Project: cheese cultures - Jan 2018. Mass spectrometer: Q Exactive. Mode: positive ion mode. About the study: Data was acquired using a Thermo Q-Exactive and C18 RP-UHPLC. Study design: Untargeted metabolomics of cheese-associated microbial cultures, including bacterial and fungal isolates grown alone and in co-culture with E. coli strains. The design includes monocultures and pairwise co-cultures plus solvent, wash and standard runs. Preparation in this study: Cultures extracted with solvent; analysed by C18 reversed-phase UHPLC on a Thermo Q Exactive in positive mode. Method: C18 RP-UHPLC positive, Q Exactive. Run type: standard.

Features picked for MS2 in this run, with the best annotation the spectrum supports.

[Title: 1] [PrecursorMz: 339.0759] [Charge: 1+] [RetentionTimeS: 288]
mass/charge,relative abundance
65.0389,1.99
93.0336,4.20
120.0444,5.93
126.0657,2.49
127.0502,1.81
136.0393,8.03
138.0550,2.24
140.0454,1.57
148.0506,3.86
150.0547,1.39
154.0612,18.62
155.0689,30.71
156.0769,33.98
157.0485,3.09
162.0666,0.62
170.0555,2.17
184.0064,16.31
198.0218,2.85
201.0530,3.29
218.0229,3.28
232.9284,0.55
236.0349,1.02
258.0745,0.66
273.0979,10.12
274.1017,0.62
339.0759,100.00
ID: Likely formula C13H14N4O5S ([M+H]+, ion C13H15N4O5S+). Class: Benzene and substituted derivatives. Estimated probability 1.00.
Structure candidates for C13H14N4O5S [M+H]+, most likely first: COc1cc(NS(=O)(=O)c2ccc(NC=O)cc2)nc(OC)n1 0.49; COc1cc(OC)nc(NS(=O)(=O)c2ccc(NC=O)cc2)n1 (in silico) 0.06; not listed 0.45
Annotated peaks: m/z 65.0389 C5H5+; m/z 93.0336 C6H5O+; m/z 120.0444 C7H6NO+; m/z 126.0657 C5H8N3O+; m/z 127.0502 C5H7N2O2+; m/z 136.0393 C7H6NO2+; m/z 138.0550 C7H8NO2+; m/z 140.0454 C5H6N3O2+; m/z 148.0506 C7H6N3O+; m/z 150.0547 C8H8NO2+; m/z 154.0612 C6H8N3O2+; m/z 155.0689 C6H9N3O2+•; m/z 156.0769 C6H10N3O2+; m/z 170.0555 C6H8N3O3+; m/z 184.0064 C7H6NO3S+; m/z 198.0218 C8H8NO3S+; m/z 218.0229 C6H8N3O4S+; m/z 273.0979 C13H13N4O3+; m/z 339.0759 precursor

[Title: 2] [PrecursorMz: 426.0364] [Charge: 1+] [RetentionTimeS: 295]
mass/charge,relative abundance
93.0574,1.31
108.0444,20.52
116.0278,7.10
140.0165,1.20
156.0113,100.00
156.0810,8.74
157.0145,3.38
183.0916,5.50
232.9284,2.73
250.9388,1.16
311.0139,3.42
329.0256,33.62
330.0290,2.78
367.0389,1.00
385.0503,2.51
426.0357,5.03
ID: Likely formula C15H15N5O4S3 ([M+H]+, ion C15H16N5O4S3+). Estimated probability 0.99.
Structure candidates for C15H15N5O4S3 [M+H]+, most likely first: Cc1nnc(NS(=O)(=O)c2ccc(NS(=O)(=O)c3ccc(N)cc3)cc2)s1 (in silico) 0.22; not listed 0.78
Annotated peaks: m/z 108.0444 C6H6NO+; m/z 116.0278 C3H6N3S+; m/z 156.0113 C6H6NO2S+; m/z 156.0810 C11H10N+; m/z 329.0256 C10H11N5O4S2+•; m/z 426.0357 precursor

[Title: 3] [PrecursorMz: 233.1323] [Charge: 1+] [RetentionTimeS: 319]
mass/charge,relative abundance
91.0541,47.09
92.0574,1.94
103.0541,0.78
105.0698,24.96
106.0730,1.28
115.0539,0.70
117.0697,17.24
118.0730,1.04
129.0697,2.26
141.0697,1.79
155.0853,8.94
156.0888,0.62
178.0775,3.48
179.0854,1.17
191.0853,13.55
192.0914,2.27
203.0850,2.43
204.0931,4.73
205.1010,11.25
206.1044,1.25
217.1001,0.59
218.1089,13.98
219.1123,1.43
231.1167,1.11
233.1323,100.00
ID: Composition C18H17+; not identified further. Estimated probability 1.00.
Annotated peaks: m/z 91.0541 C7H7+; m/z 105.0698 C8H9+; m/z 117.0697 C9H9+; m/z 129.0697 C10H9+; m/z 155.0853 C12H11+; m/z 191.0853 C15H11+; m/z 203.0850 C16H11+; m/z 204.0931 C16H12+•; m/z 205.1010 C16H13+; m/z 218.1089 C17H14+•; m/z 233.1323 precursor

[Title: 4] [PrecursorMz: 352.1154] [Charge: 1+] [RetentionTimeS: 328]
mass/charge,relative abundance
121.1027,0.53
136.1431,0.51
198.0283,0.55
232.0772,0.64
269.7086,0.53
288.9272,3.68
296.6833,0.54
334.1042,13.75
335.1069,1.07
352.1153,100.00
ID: Likely formula C18H19NO5 ([M+Na]+, ion C18H19NNaO5+). This ion alone may not settle the call. Estimated probability 0.91.
Annotated peaks: m/z 334.1042 C18H17NNaO4+; m/z 352.1153 precursor

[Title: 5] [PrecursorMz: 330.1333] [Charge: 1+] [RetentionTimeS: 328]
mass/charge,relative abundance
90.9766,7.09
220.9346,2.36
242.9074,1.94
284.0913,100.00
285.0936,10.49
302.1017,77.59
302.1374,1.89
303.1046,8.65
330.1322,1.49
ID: Likely formula C18H19NO5 ([M+H]+, ion C18H20NO5+). Estimated probability 0.98.
Annotated peaks: m/z 284.0913 C16H14NO4+; m/z 302.1017 C16H16NO5+; m/z 330.1322 precursor
